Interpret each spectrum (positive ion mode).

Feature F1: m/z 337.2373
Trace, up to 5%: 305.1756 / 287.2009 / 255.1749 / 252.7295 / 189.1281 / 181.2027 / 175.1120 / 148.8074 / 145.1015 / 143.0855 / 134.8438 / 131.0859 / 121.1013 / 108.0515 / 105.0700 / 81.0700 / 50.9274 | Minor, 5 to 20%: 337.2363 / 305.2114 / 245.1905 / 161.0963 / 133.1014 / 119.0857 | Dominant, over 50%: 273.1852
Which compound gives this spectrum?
Likely formula C20H32O4 ([M+H]+, ion C20H33O4+). Retention 20.9 min.
Peak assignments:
- 119.0857 C9H11+
- 133.1014 C10H13+
- 161.0963 C11H13O+ loss of C9H20O3
- 245.1905 C17H25O+ loss of C3H8O3
- 273.1852 C18H25O2+ loss of C2H8O2
- 305.2114 C19H29O3+ loss of CH4O
- 337.2363 C20H33O4+ precursor

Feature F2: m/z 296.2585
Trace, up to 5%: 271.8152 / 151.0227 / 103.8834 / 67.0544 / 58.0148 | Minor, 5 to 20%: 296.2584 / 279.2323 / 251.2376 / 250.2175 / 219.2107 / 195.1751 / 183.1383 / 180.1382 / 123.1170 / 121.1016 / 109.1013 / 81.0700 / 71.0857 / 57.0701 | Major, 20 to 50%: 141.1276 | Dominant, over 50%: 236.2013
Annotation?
The ion is C18H34NO2+. Retention 20.9 min.
Peak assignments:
- 57.0701 C4H9+
- 67.0544 C5H7+
- 71.0857 C5H11+
- 81.0700 C6H9+
- 109.1013 C8H13+ loss of C10H21NO2
- 123.1170 C9H15+ loss of C9H19NO2
- 141.1276 C9H17O+ loss of C9H17NO
- 180.1382 C11H18NO+ loss of C7H16O
- 183.1383 C11H19O2+ loss of C7H15N
- 195.1751 C13H23O+ loss of C5H11NO
- 219.2107 C16H27+ loss of C2H7NO2
- 236.2013 C15H26NO+ loss of C3H8O
- 250.2175 C16H28NO+ loss of C2H6O
- 251.2376 C17H31O+ loss of CH3NO
- 279.2323 C18H31O2+ loss of NH3
- 296.2584 C18H34NO2+ precursor

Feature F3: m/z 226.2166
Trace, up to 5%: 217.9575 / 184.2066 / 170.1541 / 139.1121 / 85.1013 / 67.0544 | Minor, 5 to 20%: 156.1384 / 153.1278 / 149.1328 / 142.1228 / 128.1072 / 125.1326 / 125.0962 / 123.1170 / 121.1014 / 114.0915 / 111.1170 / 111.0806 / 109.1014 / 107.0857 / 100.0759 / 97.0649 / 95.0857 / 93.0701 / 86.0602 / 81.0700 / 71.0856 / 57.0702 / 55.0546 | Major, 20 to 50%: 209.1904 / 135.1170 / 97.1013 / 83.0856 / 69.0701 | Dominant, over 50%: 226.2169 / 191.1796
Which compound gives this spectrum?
Level 3: related to FA 18:1 amide, with -C4H8 (-56.0626 Da). So [M+H]+ of C14H27NO. Probably C4H8 fewer (shorter chain); the site is not known. Retention 21.0 min.
Peak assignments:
- 55.0546 C4H7+ loss of C10H21NO
- 57.0702 C4H9+ loss of C10H19NO
- 67.0544 C5H7+ loss of C9H21NO
- 69.0701 C5H9+ loss of C9H19NO
- 71.0856 C5H11+ loss of C9H17NO
- 81.0700 C6H9+ loss of C8H19NO
- 83.0856 C6H11+ loss of C8H17NO
- 85.1013 C6H13+ loss of C8H15NO
- 86.0602 C4H8NO+ loss of C10H20
- 93.0701 C7H9+ loss of C7H19NO
- 95.0857 C7H11+ loss of C7H17NO
- 97.0649 C6H9O+ loss of C8H19N
- 97.1013 C7H13+ loss of C7H15NO
- 100.0759 C5H10NO+ loss of C9H18
- 107.0857 C8H11+ loss of C6H17NO
- 109.1014 C8H13+ loss of C6H15NO
- 111.0806 C7H11O+ loss of C7H17N
- 111.1170 C8H15+ loss of C6H13NO
- 114.0915 C6H12NO+ loss of C8H16
- 123.1170 C9H15+ loss of C5H13NO
- 125.0962 C8H13O+ loss of C6H15N
- 125.1326 C9H17+ loss of C5H11NO
- 128.1072 C7H14NO+ loss of C7H14
- 139.1121 C9H15O+ loss of C5H13N
- 142.1228 C8H16NO+ loss of C6H12
- 149.1328 C11H17+ loss of C3H11NO
- 153.1278 C10H17O+ loss of C4H11N
- 156.1384 C9H18NO+ loss of C5H10
- 184.2066 C12H26N+ loss of C2H2O
- 191.1796 C14H23+ loss of H2O + NH3
- 209.1904 C14H25O+ loss of NH3
- 226.2169 C14H28NO+ precursor

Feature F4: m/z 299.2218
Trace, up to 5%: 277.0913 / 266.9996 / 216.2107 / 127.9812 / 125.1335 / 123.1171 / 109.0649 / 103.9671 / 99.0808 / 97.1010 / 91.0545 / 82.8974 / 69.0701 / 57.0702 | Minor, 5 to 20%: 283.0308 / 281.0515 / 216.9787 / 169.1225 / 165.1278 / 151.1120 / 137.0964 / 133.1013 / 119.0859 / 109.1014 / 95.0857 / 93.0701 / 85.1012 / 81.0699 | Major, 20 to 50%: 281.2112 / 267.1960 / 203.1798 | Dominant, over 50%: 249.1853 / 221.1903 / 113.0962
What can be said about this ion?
Likely formula C17H30O4 ([M+H]+, ion C17H31O4+). Retention 21.1 min.
Peak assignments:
- 69.0701 C5H9+
- 81.0699 C6H9+
- 85.1012 C6H13+
- 91.0545 C7H7+
- 93.0701 C7H9+
- 95.0857 C7H11+
- 99.0808 C6H11O+
- 109.1014 C8H13+ loss of C9H18O4
- 113.0962 C7H13O+ loss of C10H18O3
- 119.0859 C9H11+ loss of C8H20O4
- 133.1013 C10H13+ loss of C7H18O4
- 137.0964 C9H13O+ loss of C8H18O3
- 151.1120 C10H15O+ loss of C7H16O3
- 165.1278 C11H17O+ loss of C6H14O3
- 169.1225 C10H17O2+ loss of C7H14O2
- 203.1798 C15H23+ loss of C2H8O4
- 221.1903 C15H25O+ loss of C2H6O3
- 249.1853 C16H25O2+ loss of CH6O2
- 267.1960 C16H27O3+ loss of CH4O
- 281.2112 C17H29O3+ loss of H2O

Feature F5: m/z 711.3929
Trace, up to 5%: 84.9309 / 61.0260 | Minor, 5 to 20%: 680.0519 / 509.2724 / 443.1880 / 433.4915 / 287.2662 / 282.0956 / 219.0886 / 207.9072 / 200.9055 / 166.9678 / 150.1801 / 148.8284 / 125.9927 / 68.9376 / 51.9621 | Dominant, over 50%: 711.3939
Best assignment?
No confident match or formula. Retention 21.1 min.

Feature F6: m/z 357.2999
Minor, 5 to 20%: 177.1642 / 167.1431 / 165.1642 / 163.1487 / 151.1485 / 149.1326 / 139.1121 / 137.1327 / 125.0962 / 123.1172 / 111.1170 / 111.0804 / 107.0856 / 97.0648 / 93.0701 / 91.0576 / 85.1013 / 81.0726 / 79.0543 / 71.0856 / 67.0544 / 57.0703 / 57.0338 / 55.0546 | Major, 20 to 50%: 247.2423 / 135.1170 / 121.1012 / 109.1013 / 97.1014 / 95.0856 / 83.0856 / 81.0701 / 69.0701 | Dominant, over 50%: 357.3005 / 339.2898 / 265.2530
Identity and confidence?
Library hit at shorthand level: MG 18:1 | C21H40O4 | [M+H]+. The chain is known only by its carbons and double bonds. Class: monoacylglycerol. Retention 21.1 min.
Peak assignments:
- 55.0546 C4H7+
- 57.0338 C3H5O+
- 57.0703 C4H9+
- 67.0544 C5H7+
- 69.0701 C5H9+
- 71.0856 C5H11+
- 79.0543 C6H7+
- 81.0701 C6H9+
- 83.0856 C6H11+
- 85.1013 C6H13+
- 93.0701 C7H9+
- 95.0856 C7H11+
- 97.0648 C6H9O+
- 97.1014 C7H13+
- 107.0856 C8H11+
- 109.1013 C8H13+
- 111.0804 C7H11O+
- 111.1170 C8H15+
- 123.1172 C9H15+
- 125.0962 C8H13O+
- 135.1170 C10H15+
- 137.1327 C10H17+
- 139.1121 C9H15O+
- 149.1326 C11H17+
- 151.1485 C11H19+
- 163.1487 C12H19+ loss of C9H22O4
- 165.1642 C12H21+ loss of C9H20O4
- 167.1431 C11H19O+ loss of C10H22O3
- 177.1642 C13H21+ loss of C8H20O4
- 247.2423 C18H31+ loss of C3H10O4
- 265.2530 C18H33O+ loss of C3H8O3
- 339.2898 C21H39O3+ loss of H2O
- 357.3005 C21H41O4+ precursor

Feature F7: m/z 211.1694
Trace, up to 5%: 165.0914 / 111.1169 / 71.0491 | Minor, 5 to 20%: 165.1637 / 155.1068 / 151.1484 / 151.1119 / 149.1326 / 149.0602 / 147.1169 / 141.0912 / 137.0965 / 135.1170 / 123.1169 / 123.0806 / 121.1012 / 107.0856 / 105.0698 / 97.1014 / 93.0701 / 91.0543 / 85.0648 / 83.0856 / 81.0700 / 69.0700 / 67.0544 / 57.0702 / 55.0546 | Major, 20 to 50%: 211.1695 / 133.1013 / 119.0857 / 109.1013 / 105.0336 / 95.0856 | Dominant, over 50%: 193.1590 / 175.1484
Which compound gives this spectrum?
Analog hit: 12-Hydroxy lauric acid | O=C(O)CCCCCCCCCCCO | [M+H-H2O]+ | delta +12.0000 | +C. That gives C13H23O2+. The link is tentative. Retention 21.1 min.
Peak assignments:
- 55.0546 C4H7+ loss of C9H16O2
- 57.0702 C4H9+ loss of C9H14O2
- 67.0544 C5H7+ loss of C8H16O2
- 69.0700 C5H9+ loss of C8H14O2
- 71.0491 C4H7O+ loss of C9H16O
- 81.0700 C6H9+ loss of C7H14O2
- 83.0856 C6H11+ loss of C7H12O2
- 85.0648 C5H9O+ loss of C8H14O
- 91.0543 C7H7+ loss of C6H16O2
- 93.0701 C7H9+ loss of C6H14O2
- 95.0856 C7H11+ loss of C6H12O2
- 97.1014 C7H13+ loss of C6H10O2
- 105.0698 C8H9+ loss of C5H14O2
- 107.0856 C8H11+ loss of C5H12O2
- 109.1013 C8H13+ loss of C5H10O2
- 111.1169 C8H15+ loss of C5H8O2
- 123.0806 C8H11O+ loss of C5H12O
- 123.1169 C9H15+ loss of C4H8O2
- 133.1013 C10H13+ loss of C3H10O2
- 135.1170 C10H15+ loss of C3H8O2
- 137.0965 C9H13O+ loss of C4H10O
- 141.0912 C8H13O2+ loss of C5H10
- 147.1169 C11H15+ loss of C2H8O2
- 149.1326 C11H17+ loss of C2H6O2
- 151.1119 C10H15O+ loss of C3H8O
- 151.1484 C11H19+ loss of C2H4O2
- 155.1068 C9H15O2+ loss of C4H8
- 175.1484 C13H19+ loss of 2 H2O
- 193.1590 C13H21O+ loss of H2O
- 211.1695 C13H23O2+ precursor

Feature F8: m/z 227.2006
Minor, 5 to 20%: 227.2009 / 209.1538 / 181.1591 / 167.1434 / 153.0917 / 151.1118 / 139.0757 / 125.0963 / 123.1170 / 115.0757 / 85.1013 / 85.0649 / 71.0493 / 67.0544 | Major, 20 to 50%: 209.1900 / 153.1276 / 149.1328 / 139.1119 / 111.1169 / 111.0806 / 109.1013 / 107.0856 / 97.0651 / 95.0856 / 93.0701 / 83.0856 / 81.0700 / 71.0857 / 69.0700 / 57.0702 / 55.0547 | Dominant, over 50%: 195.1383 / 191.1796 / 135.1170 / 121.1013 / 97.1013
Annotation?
The ion is C14H27O2+. Retention 21.2 min.
Peak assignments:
- 55.0547 C4H7+ loss of C10H20O2
- 57.0702 C4H9+ loss of C10H18O2
- 67.0544 C5H7+ loss of C9H20O2
- 69.0700 C5H9+ loss of C9H18O2
- 71.0493 C4H7O+ loss of C10H20O
- 71.0857 C5H11+ loss of C9H16O2
- 81.0700 C6H9+ loss of C8H18O2
- 83.0856 C6H11+ loss of C8H16O2
- 85.0649 C5H9O+ loss of C9H18O
- 85.1013 C6H13+ loss of C8H14O2
- 93.0701 C7H9+ loss of C7H18O2
- 95.0856 C7H11+ loss of C7H16O2
- 97.0651 C6H9O+ loss of C8H18O
- 97.1013 C7H13+ loss of C7H14O2
- 107.0856 C8H11+ loss of C6H16O2
- 109.1013 C8H13+ loss of C6H14O2
- 111.0806 C7H11O+ loss of C7H16O
- 111.1169 C8H15+ loss of C6H12O2
- 115.0757 C6H11O2+ loss of C8H16
- 123.1170 C9H15+ loss of C5H12O2
- 125.0963 C8H13O+ loss of C6H14O
- 139.1119 C9H15O+ loss of C5H12O
- 149.1328 C11H17+ loss of C3H10O2
- 153.1276 C10H17O+ loss of C4H10O
- 167.1434 C11H19O+ loss of C3H8O
- 181.1591 C12H21O+ loss of C2H6O
- 191.1796 C14H23+ loss of 2 H2O
- 209.1900 C14H25O+ loss of H2O
- 227.2009 C14H27O2+ precursor

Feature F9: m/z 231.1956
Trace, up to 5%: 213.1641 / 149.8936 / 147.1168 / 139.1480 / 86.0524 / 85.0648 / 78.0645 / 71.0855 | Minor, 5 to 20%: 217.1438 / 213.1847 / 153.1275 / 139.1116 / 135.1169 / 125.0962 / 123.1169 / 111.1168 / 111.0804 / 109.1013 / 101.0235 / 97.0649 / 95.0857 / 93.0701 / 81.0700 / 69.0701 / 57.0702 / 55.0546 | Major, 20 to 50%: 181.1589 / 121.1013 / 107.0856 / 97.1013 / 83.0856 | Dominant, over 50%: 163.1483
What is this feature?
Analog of 12-Hydroxy lauric acid (O=C(O)CCCCCCCCCCCO); mass difference +14.0157, +CH2. Formula C13H26O3, [M+H]+. Most simply one more CH2 (methylated form or homolog), position undetermined. The link is tentative. Retention 21.4 min.
Peak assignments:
- 55.0546 C4H7+ loss of C9H20O3
- 57.0702 C4H9+ loss of C9H18O3
- 69.0701 C5H9+ loss of C8H18O3
- 71.0855 C5H11+ loss of C8H16O3
- 81.0700 C6H9+ loss of C7H18O3
- 83.0856 C6H11+ loss of C7H16O3
- 85.0648 C5H9O+ loss of C8H18O2
- 93.0701 C7H9+ loss of C6H18O3
- 95.0857 C7H11+ loss of C6H16O3
- 97.0649 C6H9O+ loss of C7H18O2
- 97.1013 C7H13+ loss of C6H14O3
- 107.0856 C8H11+ loss of C5H16O3
- 109.1013 C8H13+ loss of C5H14O3
- 111.0804 C7H11O+ loss of C6H16O2
- 111.1168 C8H15+ loss of C5H12O3
- 123.1169 C9H15+ loss of C4H12O3
- 125.0962 C8H13O+ loss of C5H14O2
- 135.1169 C10H15+ loss of C3H12O3
- 139.1480 C10H19+ loss of C3H8O3
- 153.1275 C10H17O+ loss of C3H10O2
- 163.1483 C12H19+ loss of CH8O3
- 181.1589 C12H21O+ loss of CH6O2
- 213.1847 C13H25O2+ loss of H2O

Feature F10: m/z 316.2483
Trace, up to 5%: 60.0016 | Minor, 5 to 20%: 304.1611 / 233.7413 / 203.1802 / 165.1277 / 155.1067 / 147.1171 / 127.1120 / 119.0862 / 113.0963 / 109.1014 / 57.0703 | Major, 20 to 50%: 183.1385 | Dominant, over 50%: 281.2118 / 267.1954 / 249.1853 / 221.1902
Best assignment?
The ion is C17H34NO4+. Retention 21.4 min.
Peak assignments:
- 57.0703 C4H9+
- 109.1014 C8H13+
- 113.0963 C7H13O+
- 119.0862 C9H11+ loss of C8H23NO4
- 127.1120 C8H15O+ loss of C9H19NO3
- 147.1171 C11H15+ loss of C6H19NO4
- 155.1067 C9H15O2+ loss of C8H19NO2
- 165.1277 C11H17O+ loss of C6H17NO3
- 183.1385 C11H19O2+ loss of C6H15NO2
- 203.1802 C15H23+ loss of C2H11NO4
- 221.1902 C15H25O+ loss of C2H9NO3
- 249.1853 C16H25O2+ loss of CH9NO2
- 267.1954 C16H27O3+ loss of CH7NO
- 281.2118 C17H29O3+ loss of H2O + NH3

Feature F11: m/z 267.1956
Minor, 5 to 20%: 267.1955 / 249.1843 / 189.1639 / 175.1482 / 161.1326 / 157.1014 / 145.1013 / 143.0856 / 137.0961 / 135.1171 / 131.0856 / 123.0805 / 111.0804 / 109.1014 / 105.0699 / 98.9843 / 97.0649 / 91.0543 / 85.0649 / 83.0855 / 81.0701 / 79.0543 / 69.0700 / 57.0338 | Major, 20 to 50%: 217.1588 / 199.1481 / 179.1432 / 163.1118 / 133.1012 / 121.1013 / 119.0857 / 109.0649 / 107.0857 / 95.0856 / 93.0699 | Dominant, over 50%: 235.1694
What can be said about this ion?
The ion is C16H27O3+. Retention 21.5 min.
Peak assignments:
- 57.0338 C3H5O+
- 69.0700 C5H9+ loss of C11H18O3
- 79.0543 C6H7+ loss of C10H20O3
- 81.0701 C6H9+ loss of C10H18O3
- 83.0855 C6H11+ loss of C10H16O3
- 85.0649 C5H9O+ loss of C11H18O2
- 91.0543 C7H7+ loss of C9H20O3
- 93.0699 C7H9+ loss of C9H18O3
- 95.0856 C7H11+ loss of C9H16O3
- 97.0649 C6H9O+ loss of C10H18O2
- 105.0699 C8H9+ loss of C8H18O3
- 107.0857 C8H11+ loss of C8H16O3
- 109.0649 C7H9O+ loss of C9H18O2
- 109.1014 C8H13+ loss of C8H14O3
- 111.0804 C7H11O+ loss of C9H16O2
- 119.0857 C9H11+ loss of C7H16O3
- 123.0805 C8H11O+ loss of C8H16O2
- 131.0856 C10H11+ loss of C6H16O3
- 133.1012 C10H13+ loss of C6H14O3
- 135.1171 C10H15+ loss of C6H12O3
- 137.0961 C9H13O+ loss of C7H14O2
- 143.0856 C11H11+ loss of C5H16O3
- 145.1013 C11H13+ loss of C5H14O3
- 161.1326 C12H17+ loss of C4H10O3
- 163.1118 C11H15O+ loss of C5H12O2
- 175.1482 C13H19+ loss of C3H8O3
- 179.1432 C12H19O+ loss of C4H8O2
- 189.1639 C14H21+ loss of C2H6O3
- 199.1481 C15H19+ loss of CH8O3
- 217.1588 C15H21O+ loss of CH6O2
- 235.1694 C15H23O2+ loss of CH4O
- 249.1843 C16H25O2+ loss of H2O
- 267.1955 C16H27O3+ precursor

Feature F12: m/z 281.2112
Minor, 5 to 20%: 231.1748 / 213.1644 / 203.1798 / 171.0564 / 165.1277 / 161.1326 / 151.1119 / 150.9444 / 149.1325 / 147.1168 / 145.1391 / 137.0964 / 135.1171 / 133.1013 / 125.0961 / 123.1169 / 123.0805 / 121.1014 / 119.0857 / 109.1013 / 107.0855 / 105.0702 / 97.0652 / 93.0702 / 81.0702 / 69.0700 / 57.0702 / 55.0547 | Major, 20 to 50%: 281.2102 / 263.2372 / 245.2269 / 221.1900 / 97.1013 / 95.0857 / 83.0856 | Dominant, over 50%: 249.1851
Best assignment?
The ion is C17H29O3+. Retention 21.5 min.
Peak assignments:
- 55.0547 C4H7+
- 57.0702 C4H9+
- 69.0700 C5H9+
- 81.0702 C6H9+
- 83.0856 C6H11+ loss of C11H18O3
- 93.0702 C7H9+ loss of C10H20O3
- 95.0857 C7H11+ loss of C10H18O3
- 97.0652 C6H9O+ loss of C11H20O2
- 97.1013 C7H13+ loss of C10H16O3
- 105.0702 C8H9+ loss of C9H20O3
- 107.0855 C8H11+ loss of C9H18O3
- 109.1013 C8H13+ loss of C9H16O3
- 119.0857 C9H11+ loss of C8H18O3
- 123.0805 C8H11O+ loss of C9H18O2
- 123.1169 C9H15+ loss of C8H14O3
- 125.0961 C8H13O+ loss of C9H16O2
- 133.1013 C10H13+ loss of C7H16O3
- 135.1171 C10H15+ loss of C7H14O3
- 137.0964 C9H13O+ loss of C8H16O2
- 147.1168 C11H15+ loss of C6H14O3
- 149.1325 C11H17+ loss of C6H12O3
- 151.1119 C10H15O+ loss of C7H14O2
- 161.1326 C12H17+ loss of C5H12O3
- 165.1277 C11H17O+ loss of C6H12O2
- 203.1798 C15H23+ loss of C2H6O3
- 213.1644 C16H21+ loss of CH8O3
- 221.1900 C15H25O+ loss of C2H4O2
- 231.1748 C16H23O+ loss of CH6O2
- 249.1851 C16H25O2+ loss of CH4O
- 281.2102 C17H29O3+ precursor

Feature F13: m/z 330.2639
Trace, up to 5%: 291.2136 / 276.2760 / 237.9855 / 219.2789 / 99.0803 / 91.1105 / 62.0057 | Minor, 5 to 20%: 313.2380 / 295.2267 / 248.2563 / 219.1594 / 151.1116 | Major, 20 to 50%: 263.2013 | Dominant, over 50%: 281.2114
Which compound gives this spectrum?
The ion is C18H36NO4+. Retention 21.7 min.
Peak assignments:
- 99.0803 C6H11O+
- 151.1116 C10H15O+ loss of C8H21NO3
- 219.1594 C11H23O4+ loss of C7H13N
- 263.2013 C17H27O2+ loss of CH9NO2
- 281.2114 C17H29O3+ loss of CH7NO
- 295.2267 C18H31O3+ loss of H2O + NH3
- 313.2380 C18H33O4+ loss of NH3

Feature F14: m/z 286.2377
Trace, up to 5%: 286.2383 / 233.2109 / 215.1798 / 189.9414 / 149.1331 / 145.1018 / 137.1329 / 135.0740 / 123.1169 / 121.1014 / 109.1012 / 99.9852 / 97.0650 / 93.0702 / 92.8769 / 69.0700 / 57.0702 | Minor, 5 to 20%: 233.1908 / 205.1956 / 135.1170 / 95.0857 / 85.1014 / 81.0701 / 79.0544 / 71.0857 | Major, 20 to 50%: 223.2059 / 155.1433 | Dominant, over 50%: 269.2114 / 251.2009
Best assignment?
The ion is C16H32NO3+. Retention 21.7 min.
Peak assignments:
- 71.0857 C5H11+
- 79.0544 C6H7+
- 81.0701 C6H9+
- 85.1014 C6H13+
- 95.0857 C7H11+ loss of C9H21NO3
- 135.1170 C10H15+ loss of C6H17NO3
- 137.1329 C10H17+ loss of C6H15NO3
- 155.1433 C10H19O+ loss of C6H13NO2
- 205.1956 C15H25+ loss of CH7NO3
- 223.2059 C15H27O+ loss of CH5NO2
- 233.1908 C16H25O+ loss of 2 H2O + NH3
- 251.2009 C16H27O2+ loss of H2O + NH3
- 269.2114 C16H29O3+ loss of NH3
- 286.2383 C16H32NO3+ precursor

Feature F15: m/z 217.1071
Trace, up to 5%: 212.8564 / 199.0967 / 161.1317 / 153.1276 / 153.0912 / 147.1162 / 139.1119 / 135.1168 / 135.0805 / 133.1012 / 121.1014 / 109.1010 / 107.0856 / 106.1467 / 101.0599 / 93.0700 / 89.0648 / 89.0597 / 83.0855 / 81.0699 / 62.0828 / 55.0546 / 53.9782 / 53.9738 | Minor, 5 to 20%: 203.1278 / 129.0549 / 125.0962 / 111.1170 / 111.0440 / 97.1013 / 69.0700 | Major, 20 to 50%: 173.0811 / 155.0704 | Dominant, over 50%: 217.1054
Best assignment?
Unassigned. Retention 21.8 min.

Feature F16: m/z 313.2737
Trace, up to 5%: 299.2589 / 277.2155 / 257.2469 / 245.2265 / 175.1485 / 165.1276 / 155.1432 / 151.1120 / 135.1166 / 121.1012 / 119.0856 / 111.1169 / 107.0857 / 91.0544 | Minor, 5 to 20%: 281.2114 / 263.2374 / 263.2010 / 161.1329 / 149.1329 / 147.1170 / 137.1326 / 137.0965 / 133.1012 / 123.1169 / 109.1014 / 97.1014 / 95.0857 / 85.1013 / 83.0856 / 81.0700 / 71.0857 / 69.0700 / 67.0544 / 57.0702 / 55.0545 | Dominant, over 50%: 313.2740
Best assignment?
The ion is C19H37O3+. Retention 21.8 min.
Peak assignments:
- 55.0545 C4H7+
- 57.0702 C4H9+
- 67.0544 C5H7+
- 69.0700 C5H9+
- 71.0857 C5H11+
- 81.0700 C6H9+
- 83.0856 C6H11+
- 85.1013 C6H13+
- 91.0544 C7H7+
- 95.0857 C7H11+
- 97.1014 C7H13+
- 107.0857 C8H11+
- 109.1014 C8H13+
- 111.1169 C8H15+
- 119.0856 C9H11+ loss of C10H26O3
- 123.1169 C9H15+ loss of C10H22O3
- 133.1012 C10H13+ loss of C9H24O3
- 135.1166 C10H15+ loss of C9H22O3
- 137.0965 C9H13O+ loss of C10H24O2
- 137.1326 C10H17+ loss of C9H20O3
- 147.1170 C11H15+ loss of C8H22O3
- 149.1329 C11H17+ loss of C8H20O3
- 151.1120 C10H15O+ loss of C9H22O2
- 155.1432 C10H19O+ loss of C9H18O2
- 161.1329 C12H17+ loss of C7H20O3
- 165.1276 C11H17O+ loss of C8H20O2
- 245.2265 C18H29+ loss of CH8O3
- 257.2469 C16H33O2+ loss of C3H4O
- 263.2374 C18H31O+ loss of CH6O2
- 299.2589 C18H35O3+ loss of CH2
- 313.2740 C19H37O3+ precursor

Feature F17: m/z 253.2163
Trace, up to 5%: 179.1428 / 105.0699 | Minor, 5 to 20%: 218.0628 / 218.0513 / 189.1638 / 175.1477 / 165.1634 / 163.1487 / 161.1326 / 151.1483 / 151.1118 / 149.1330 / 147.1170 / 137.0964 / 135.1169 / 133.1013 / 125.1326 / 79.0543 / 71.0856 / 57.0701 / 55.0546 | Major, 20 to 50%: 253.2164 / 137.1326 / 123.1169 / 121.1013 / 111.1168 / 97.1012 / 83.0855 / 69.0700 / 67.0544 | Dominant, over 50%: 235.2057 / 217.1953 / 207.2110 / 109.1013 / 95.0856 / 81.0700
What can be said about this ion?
The ion is C16H29O2+. Retention 21.9 min.
Peak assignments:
- 55.0546 C4H7+ loss of C12H22O2
- 57.0701 C4H9+ loss of C12H20O2
- 67.0544 C5H7+ loss of C11H22O2
- 69.0700 C5H9+ loss of C11H20O2
- 71.0856 C5H11+ loss of C11H18O2
- 79.0543 C6H7+ loss of C10H22O2
- 81.0700 C6H9+ loss of C10H20O2
- 83.0855 C6H11+ loss of C10H18O2
- 95.0856 C7H11+ loss of C9H18O2
- 97.1012 C7H13+ loss of C9H16O2
- 105.0699 C8H9+ loss of C8H20O2
- 109.1013 C8H13+ loss of C8H16O2
- 111.1168 C8H15+ loss of C8H14O2
- 123.1169 C9H15+ loss of C7H14O2
- 125.1326 C9H17+ loss of C7H12O2
- 133.1013 C10H13+ loss of C6H16O2
- 135.1169 C10H15+ loss of C6H14O2
- 137.0964 C9H13O+ loss of C7H16O
- 137.1326 C10H17+ loss of C6H12O2
- 149.1330 C11H17+ loss of C5H12O2
- 151.1118 C10H15O+ loss of C6H14O
- 151.1483 C11H19+ loss of C5H10O2
- 163.1487 C12H19+ loss of C4H10O2
- 165.1634 C12H21+ loss of C4H8O2
- 175.1477 C13H19+ loss of C3H10O2
- 179.1428 C12H19O+ loss of C4H10O
- 189.1638 C14H21+ loss of C2H8O2
- 207.2110 C15H27+ loss of CH2O2
- 217.1953 C16H25+ loss of 2 H2O
- 235.2057 C16H27O+ loss of H2O
- 253.2164 C16H29O2+ precursor

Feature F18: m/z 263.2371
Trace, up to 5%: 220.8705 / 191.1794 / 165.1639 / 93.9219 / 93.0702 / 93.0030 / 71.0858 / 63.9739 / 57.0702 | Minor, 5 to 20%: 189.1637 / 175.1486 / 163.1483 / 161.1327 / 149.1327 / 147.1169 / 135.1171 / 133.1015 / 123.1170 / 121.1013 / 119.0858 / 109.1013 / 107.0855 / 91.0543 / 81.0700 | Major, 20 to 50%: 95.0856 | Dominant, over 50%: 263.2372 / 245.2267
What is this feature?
The ion is C18H31O+. Likely class: Fatty Acyls. May be an in-source fragment. Retention 21.9 min.
Peak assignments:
- 57.0702 C4H9+
- 71.0858 C5H11+ loss of C13H20O
- 81.0700 C6H9+ loss of C12H22O
- 91.0543 C7H7+ loss of C11H24O
- 93.0702 C7H9+ loss of C11H22O
- 95.0856 C7H11+ loss of C11H20O
- 107.0855 C8H11+ loss of C10H20O
- 109.1013 C8H13+ loss of C10H18O
- 119.0858 C9H11+ loss of C9H20O
- 123.1170 C9H15+ loss of C9H16O
- 133.1015 C10H13+ loss of C8H18O
- 135.1171 C10H15+ loss of C8H16O
- 147.1169 C11H15+ loss of C7H16O
- 149.1327 C11H17+ loss of C7H14O
- 161.1327 C12H17+ loss of C6H14O
- 163.1483 C12H19+ loss of C6H12O
- 165.1639 C12H21+ loss of C6H10O
- 175.1486 C13H19+ loss of C5H12O
- 189.1637 C14H21+ loss of C4H10O
- 191.1794 C14H23+ loss of C4H8O
- 245.2267 C18H29+ loss of H2O
- 263.2372 C18H31O+ precursor

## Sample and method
Source given for the study: environmental samples
Preparation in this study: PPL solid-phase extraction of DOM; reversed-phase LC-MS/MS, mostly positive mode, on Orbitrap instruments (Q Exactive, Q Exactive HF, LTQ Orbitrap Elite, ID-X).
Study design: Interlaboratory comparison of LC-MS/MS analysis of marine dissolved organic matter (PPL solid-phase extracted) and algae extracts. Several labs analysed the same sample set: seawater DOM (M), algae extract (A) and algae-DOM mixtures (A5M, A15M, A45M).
Method: laboratory 24
Material: algae extract
Extract: PPL solid-phase extraction
Title: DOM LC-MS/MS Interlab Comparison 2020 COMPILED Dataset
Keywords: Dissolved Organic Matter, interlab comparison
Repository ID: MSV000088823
